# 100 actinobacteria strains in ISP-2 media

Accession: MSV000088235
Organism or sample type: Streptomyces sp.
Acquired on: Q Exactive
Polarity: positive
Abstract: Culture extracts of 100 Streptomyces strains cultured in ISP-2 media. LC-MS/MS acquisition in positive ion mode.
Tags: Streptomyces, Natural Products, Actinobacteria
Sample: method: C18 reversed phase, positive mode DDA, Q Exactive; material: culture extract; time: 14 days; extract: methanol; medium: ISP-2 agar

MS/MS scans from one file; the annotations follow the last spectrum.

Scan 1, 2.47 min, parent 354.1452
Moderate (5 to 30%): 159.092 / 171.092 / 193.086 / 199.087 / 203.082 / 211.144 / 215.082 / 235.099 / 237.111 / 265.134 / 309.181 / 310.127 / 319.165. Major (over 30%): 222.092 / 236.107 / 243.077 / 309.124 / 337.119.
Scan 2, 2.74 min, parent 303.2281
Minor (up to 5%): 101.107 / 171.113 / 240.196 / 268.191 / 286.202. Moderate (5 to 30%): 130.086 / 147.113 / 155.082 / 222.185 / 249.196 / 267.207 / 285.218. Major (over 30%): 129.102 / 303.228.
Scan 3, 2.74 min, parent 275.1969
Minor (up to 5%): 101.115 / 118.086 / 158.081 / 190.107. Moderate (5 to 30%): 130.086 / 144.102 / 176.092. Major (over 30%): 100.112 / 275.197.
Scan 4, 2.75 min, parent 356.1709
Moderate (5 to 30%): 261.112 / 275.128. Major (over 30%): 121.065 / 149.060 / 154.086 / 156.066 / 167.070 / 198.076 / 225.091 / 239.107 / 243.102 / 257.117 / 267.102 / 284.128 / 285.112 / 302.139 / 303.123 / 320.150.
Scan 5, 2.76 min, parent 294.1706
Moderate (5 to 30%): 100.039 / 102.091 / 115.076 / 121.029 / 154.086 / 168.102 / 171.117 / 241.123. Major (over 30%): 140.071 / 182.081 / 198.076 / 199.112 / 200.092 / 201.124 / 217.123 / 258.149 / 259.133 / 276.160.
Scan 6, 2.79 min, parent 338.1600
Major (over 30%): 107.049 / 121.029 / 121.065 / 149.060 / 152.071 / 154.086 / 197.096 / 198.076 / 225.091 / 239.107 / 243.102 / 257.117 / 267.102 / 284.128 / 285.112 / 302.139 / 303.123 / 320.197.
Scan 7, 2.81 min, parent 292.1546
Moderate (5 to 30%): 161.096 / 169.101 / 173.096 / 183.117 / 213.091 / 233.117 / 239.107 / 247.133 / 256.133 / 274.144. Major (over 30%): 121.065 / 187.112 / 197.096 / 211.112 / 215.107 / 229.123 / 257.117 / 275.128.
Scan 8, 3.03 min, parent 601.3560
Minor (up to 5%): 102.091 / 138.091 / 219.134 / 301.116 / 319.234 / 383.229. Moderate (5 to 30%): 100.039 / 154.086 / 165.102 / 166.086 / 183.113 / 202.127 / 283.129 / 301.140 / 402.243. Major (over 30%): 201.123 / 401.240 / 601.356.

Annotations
1 (354.1452): Tentative composition C19H20N3O4+.
Chance of each structure for C19H16N2O4 [M+NH4]+: O=C(O)C1Cc2c([nH]c3ccccc23)C(c2ccc3c(c2)OCO3)N1: 0.13; something else: 0.87
2 (303.2281): C15H31N2O4+; most likely C15H30N2O4 as [M+H]+. No structure assigned. Class: Carboxylic acids and derivatives.
Chance of each structure for C15H30N2O4 [M+H]+: CCCCCCC(O)CC(=O)NC(CCCCN)C(=O)O (in silico): 0.17; something else: 0.83
3 (275.1969): Main product ions: 130.086 C6H12NO2+, 100.112 C6H14N+. The ion is C13H27N2O4+. Class: Peptidomimetics. Confidence 1.00.
4 (356.1709): C17H26NO7+; most likely C17H25NO7 as [M+H]+. No structure assigned. Confidence 0.95.
5 (294.1706): Fragments: 198.076 C9H12NO4+, 182.081 C9H12NO3+, 140.071 C7H10NO2+. The ion is C16H24NO4+. Confidence 0.96.
6 (338.1600): Assigned ions: 285.112 C17H17O4+, 284.128 C17H18NO3+, 198.076 C9H12NO4+, 121.065 C8H9O+. The ion is C17H24NO6+. Confidence 1.00.
7 (292.1546): Main product ions: 257.117 C16H17O3+, 215.107 C14H15O2+, 197.096 C14H13O+. The ion is C16H22NO4+. Confidence 1.00.
8 (601.3560): Fragments: 401.240 C18H33N4O6+, 201.123 C9H17N2O3+, 183.113 C9H15N2O2+, 166.086 C9H12NO2+, 165.102 C9H13N2O+, 154.086 C8H12NO2+. C27H48N6O9, seen as [M+H]+. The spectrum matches deferrioxamine E, O=C1CCC(=O)N(O)CCCCCNC(=O)CCC(=O)N(O)CCCCCNC(=O)CCC(=O)N(O)CCCCCN1 (MSI level 2). Compound class: Macrolactams.
